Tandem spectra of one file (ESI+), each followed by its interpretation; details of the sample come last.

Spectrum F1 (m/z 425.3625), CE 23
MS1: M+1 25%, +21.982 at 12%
major, over 10% | 425.362 [C26H49O4+ precursor]
minor, up to 10% | 81.070 [C6H9+] / 155.143 [C10H19O+] / 127.112 [C8H15O+] / 95.086 [C7H11+] / 57.070 [C4H9+] / 183.174 [C12H23O+] / 85.101 [C6H13+] / 83.086 [C6H11+] / 99.080 [C6H11O+] / 77.980 / 54.936 / 67.052 / 186.172 / 117.029 / 54.916 / 376.800 / 242.913
Identity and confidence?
The ion is C26H49O4+. Possibly formed in the source. (p = 1.00). tR 1298 s.

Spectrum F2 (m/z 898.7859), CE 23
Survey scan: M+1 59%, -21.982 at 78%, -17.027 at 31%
major, over 10% | 601.518 [C39H69O4+] / 599.501 [C39H67O4+] / 600.506 / 881.763 / 603.535 [C39H71O4+]
minor, up to 10% | 263.238 [C18H31O+] / 118.122 / 741.728 [C54H93+] / 427.288 / 239.283 / 453.059 / 599.555 / 456.767 / 102.877 / 405.052 / 478.470 / 109.875
What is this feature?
[M+NH4]+ of TG 54:5, C57H100O6 (rule-based lipid annotation). tR 1298 s.

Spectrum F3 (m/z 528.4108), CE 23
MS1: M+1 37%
major, over 10% | 133.086 [C6H13O3+] / 511.385 / 89.060 [C4H9O2+] / 266.176 [C15H24NO3+] / 177.113 [C8H17O4+] / 371.228 [C16H35O9+] / 141.163 [C10H21+] / 488.831 / 308.728 / 227.267 / 218.765 / 120.967 / 134.863
Annotation?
The ion is C26H58NO9+. Likely class: Organooxygen compounds. (p = 0.98). tR 1299 s.

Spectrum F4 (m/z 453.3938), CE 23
major, over 10% | 453.394 [C28H53O4+ precursor]
minor, up to 10% | 81.070 [C6H9+] / 155.143 [C10H19O+] / 57.070 [C4H9+] / 363.790 / 127.112 [C8H15O+] / 95.085 [C7H11+] / 311.970
Annotation?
The ion is C28H53O4+. (p = 0.99). tR 1300 s.

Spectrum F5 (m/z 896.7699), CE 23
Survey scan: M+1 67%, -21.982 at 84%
major, over 10% | 599.502 [C39H67O4+]
minor, up to 10% | 597.488 [C39H65O4+] / 202.089 / 879.741 [C57H99O6+ (NH3 lost)] / 298.065 / 471.411 / 214.105 / 154.946 / 223.875 / 669.142 / 379.245
What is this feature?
[M+NH4]+ of TG 54:6, C57H98O6 (rule-based lipid annotation). tR 1302 s.

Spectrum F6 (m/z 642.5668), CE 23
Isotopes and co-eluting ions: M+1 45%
major, over 10% | 453.393 [C28H53O4+] / 481.424 [C30H57O4+] / 102.128 / 425.363 [C26H49O4+] / 191.108 / 397.331 [C24H45O4+] / 325.180 / 135.080 [C9H11O+] / 260.233 / 68.060
What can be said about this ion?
The ion is C38H76NO6+. Likely class: Glycerolipids. (p = 1.00). tR 1302 s.

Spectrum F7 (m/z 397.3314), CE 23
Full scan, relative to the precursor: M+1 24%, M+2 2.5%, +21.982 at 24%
major, over 10% | 397.331 [C24H45O4+ precursor] / 127.112 [C8H15O+]
minor, up to 10% | 155.143 [C10H19O+] / 81.070 [C6H9+] / 57.070 [C4H9+] / 99.080 [C6H11O+] / 95.086 [C7H11+] / 71.086 [C5H11+] / 109.101 [C8H13+] / 85.101 [C6H13+] / 116.107 / 134.118 / 380.350 / 137.133 [C10H17+] / 225.185 [C14H25O2+] / 384.773 / 67.054 [C5H7+] / 145.123 [C8H17O2+] / 253.216 [C16H29O2+] / 199.786 / 157.834 / 154.842
Best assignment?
The ion is C24H45O4+. Possibly formed in the source. (p = 0.99). tR 1303 s.

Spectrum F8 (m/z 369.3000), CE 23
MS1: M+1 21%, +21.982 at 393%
major, over 10% | 369.300 [C22H41O4+ precursor] / 127.112 [C8H15O+] / 57.070 [C4H9+]
minor, up to 10% | 81.070 [C6H9+] / 99.080 [C6H11O+] / 109.101 [C8H13+] / 225.185 [C14H25O2+] / 155.143 [C10H19O+] / 145.122 [C8H17O2+] / 327.078
What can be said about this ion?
The ion is C22H41O4+. Possibly formed in the source. (p = 1.00). tR 1305 s.

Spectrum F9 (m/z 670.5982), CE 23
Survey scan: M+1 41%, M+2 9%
major, over 10% | 102.128 / 509.457 [C32H61O4+] / 481.426 [C30H57O4+] / 453.391 / 397.333 / 213.152 [C15H19N+•] / 280.971 / 81.039 / 106.890
What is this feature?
The ion is C40H80NO6+. Likely class: Glycerolipids. (p = 0.99). tR 1306 s.

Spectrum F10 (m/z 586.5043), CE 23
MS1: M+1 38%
major, over 10% | 397.332 [C24H45O4+] / 425.363 [C26H49O4+] / 133.086 / 569.427 / 89.060 / 202.089 / 177.112 / 252.805 / 151.037 / 85.008 / 84.970
Which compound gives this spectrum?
Ion formula probably C34H68NO6+. tR 1307 s.

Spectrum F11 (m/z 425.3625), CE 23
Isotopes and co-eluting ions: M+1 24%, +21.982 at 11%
major, over 10% | 425.362 [C26H49O4+ precursor] / 155.143 [C10H19O+]
minor, up to 10% | 81.070 [C6H9+] / 57.070 [C4H9+] / 127.112 [C8H15O+] / 95.085 [C7H11+] / 109.101 [C8H13+] / 99.080 [C6H11O+] / 183.175 [C12H23O+] / 71.086 [C5H11+] / 101.074 / 85.101 [C6H13+] / 80.982 / 394.906 / 96.071 / 225.184 [C14H25O2+] / 249.199 / 338.272
Identity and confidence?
The ion is C26H49O4+. Possibly formed in the source. (p = 1.00). tR 1309 s.

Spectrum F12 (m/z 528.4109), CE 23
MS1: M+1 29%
major, over 10% | 89.060 [C4H9O2+] / 133.086 [C6H13O3+] / 266.175 [C15H24NO3+] / 177.113 [C8H17O4+] / 511.386 / 71.085 [C5H11+] / 327.771 / 229.217 [C14H29O2+]
Identity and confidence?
The ion is C26H58NO9+. Likely class: Organooxygen compounds. (p = 0.98). tR 1311 s.

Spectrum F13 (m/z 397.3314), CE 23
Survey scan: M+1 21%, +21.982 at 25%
major, over 10% | 397.332 [C24H45O4+ precursor] / 127.112 [C8H15O+] / 155.143 [C10H19O+]
minor, up to 10% | 57.070 [C4H9+] / 81.070 [C6H9+] / 99.080 [C6H11O+] / 71.086 [C5H11+] / 95.086 [C7H11+] / 85.101 [C6H13+] / 132.941 / 326.081 / 258.879 / 386.194 / 68.003
Which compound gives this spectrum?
The ion is C24H45O4+. Possibly formed in the source. (p = 0.99). tR 1314 s.

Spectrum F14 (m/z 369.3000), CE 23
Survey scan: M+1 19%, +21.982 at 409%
major, over 10% | 369.300 [C22H41O4+ precursor] / 127.112 [C8H15O+] / 57.070 [C4H9+]
minor, up to 10% | 81.070 [C6H9+] / 109.101 [C8H13+] / 99.080 [C6H11O+] / 155.143 [C10H19O+] / 236.296 / 286.816 / 107.960 / 85.119
Annotation?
The ion is C22H41O4+. Possibly formed in the source. (p = 1.00). tR 1315 s.

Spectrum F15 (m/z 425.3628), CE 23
major, over 10% | 425.362 [C26H49O4+ precursor] / 155.143 [C10H19O+]
minor, up to 10% | 81.070 [C6H9+] / 171.994 / 160.170
What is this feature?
The ion is C26H49O4+. (p = 0.95). tR 1319 s.
Chance of each structure for C26H48O4 [M+H]+: DINCH, CC(C)CCCCCCOC(=O)C1CCCCC1C(=O)OCCCCCCC(C)C (0.30); (2-decanoyloxycyclohexyl) decanoate, CCCCCCCCCC(=O)OC1CCCCC1OC(=O)CCCCCCCCC (0.07); other (0.63)

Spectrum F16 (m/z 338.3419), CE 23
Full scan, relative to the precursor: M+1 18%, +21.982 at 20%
major, over 10% | 338.342 [C22H44NO+ precursor] / 321.315 [C22H41O+ (NH3 lost)]
minor, up to 10% | 303.306 / 83.086 [C6H11+] / 184.814
Which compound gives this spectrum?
The ion is C22H44NO+. (p = 1.00). tR 1321 s.

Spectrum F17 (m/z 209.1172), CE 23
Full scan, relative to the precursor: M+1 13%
major, over 10% | 209.117 [C12H17O3+ precursor] / 135.080 [C9H11O+ (C3H6O2 lost)]
What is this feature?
The ion is C12H17O3+. (p = 0.97). tR 1325 s.

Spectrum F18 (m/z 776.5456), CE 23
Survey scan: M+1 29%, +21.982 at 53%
major, over 10% | 591.534 [C38H71O4+]
minor, up to 10% | 184.074 / 628.356 / 94.087 / 168.881
Best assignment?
PS 35:1, C41H78NO10P, [M+H]+; phosphatidylserine by its class-specific fragments. tR 1334 s.

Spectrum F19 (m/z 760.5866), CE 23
major, over 10% | 299.062 / 505.107 / 184.073 [C5H15NO4P+] / 431.087 / 301.061 / 300.063 / 355.070 / 417.036 / 281.052 / 429.090 / 361.028 / 415.038 / 359.028 / 503.107 / 239.095 [C15H13NO2+•] / 430.090 / 356.070 / 221.085 / 283.049 / 282.053 / 416.037 / 167.056 / 357.070 / 360.031 / 506.105 / 88.978 / 737.508 / 114.894
What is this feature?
[M+H]+ of PC 34:1, C42H82NO8P (rule-based lipid annotation). tR 1335 s.

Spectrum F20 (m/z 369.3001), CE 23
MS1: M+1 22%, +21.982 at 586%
major, over 10% | 369.300 [C22H41O4+ precursor] / 127.112 [C8H15O+] / 81.070 [C6H9+] / 57.070 [C4H9+]
Which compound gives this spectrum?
The ion is C22H41O4+. (p = 0.98). tR 1337 s.

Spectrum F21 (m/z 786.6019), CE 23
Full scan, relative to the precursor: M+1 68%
major, over 10% | 184.074 [C5H15NO4P+] / 103.901 / 597.693 / 314.889 / 191.145 / 104.090 / 468.907 / 722.691 / 189.977
What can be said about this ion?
Lipid: PC 36:2 (C44H84NO8P, [M+H]+). tR 1339 s.

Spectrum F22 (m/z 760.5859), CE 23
major, over 10% | 184.073 [C5H15NO4P+] / 760.584 [C42H83NO8P+ precursor]
minor, up to 10% | 299.062 / 431.088 / 505.106 / 301.058 / 281.052 / 300.062
Identity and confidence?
C42H83NO8P+; most likely C42H82NO8P as [M+H]+. No structure assigned. Likely class: Glycerophospholipids. (p = 0.95). tR 1346 s.

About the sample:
Species: Homo sapiens
Acquired on: Thermo Orbitrap Exploris 240
Preparation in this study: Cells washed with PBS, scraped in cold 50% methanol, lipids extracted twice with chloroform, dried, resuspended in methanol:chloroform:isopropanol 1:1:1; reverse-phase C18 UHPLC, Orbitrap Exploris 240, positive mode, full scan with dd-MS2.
Strain: HFF-hTERT fibroblasts
Time: 72 hours post infection
Treatment: HCMV infection (TB40/E-GFP)
Material: cultured fibroblast cells
Title: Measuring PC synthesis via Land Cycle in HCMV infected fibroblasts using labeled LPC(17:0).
